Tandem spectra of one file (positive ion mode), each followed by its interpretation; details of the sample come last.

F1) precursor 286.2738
55.0552 10 C4H7+
57.0708 6 C4H9+
67.0550 2 C5H7+
69.0707 14 C5H9+
70.0659 5 C4H8N+
71.0864 2 C5H11+
81.0705 2 C6H9+
83.0863 9 C6H11+
88.0765 11 C4H10NO+
97.1019 5 C7H13+
106.0869 18 C4H12NO2+
262.8966 3
268.2645 5 C17H34NO+
286.2747 100 precursor
The ion is C17H36NO2+. Estimated probability 1.00. Retention 161 s.

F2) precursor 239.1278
59.0501 74 C3H7O+
95.0498 5 C6H7O+
105.0342 100 C7H5O+
117.0917 4 C6H13O2+
163.0759 75 C10H11O2+
Ion C13H19O4+, likely [M+H]+ of C13H18O4; structure open. Estimated probability 0.97. Retention 160 s.
Structure candidates for C13H18O4 [M+H]+, most likely first: 2-[2-(2-methoxyethoxy)ethoxy]-1-phenylethanone, COCCOCCOCC(=O)c1ccccc1 (0.14) | 1-(2-hydroxypropoxy)propan-2-yl benzoate, CC(O)COCC(C)OC(=O)c1ccccc1 (0.09) | none of these (0.77)

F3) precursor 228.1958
55.0552 33 C4H7+
67.0551 52 C5H7+
69.0707 21 C5H9+
81.0707 49 C6H9+
83.0863 31 C6H11+
93.0706 12 C7H9+
95.0862 100 C7H11+
97.1019 21 C7H13+
109.1018 49 C8H13+
133.1017 14 C10H13+
175.1487 46 C13H19+
193.1593 30 C13H21O+
211.1699 12 C13H23O2+
228.1965 16 precursor
The ion is C13H26NO2+. Estimated probability 0.91. Retention 160 s.

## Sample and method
Organism or sample type: Mus musculus
Mass spectrometer: Q Exactive Plus
This injection: extract: methanol-water then dichloromethane-methanol; latitude and longitude as deposited: 35.19 N, 97.44 W; health: influenza; method: C8 reverse phase, positive polarity, ddMS2, Q Exactive Plus; treatment: influenza A virus infection; material: lung tissue
Project: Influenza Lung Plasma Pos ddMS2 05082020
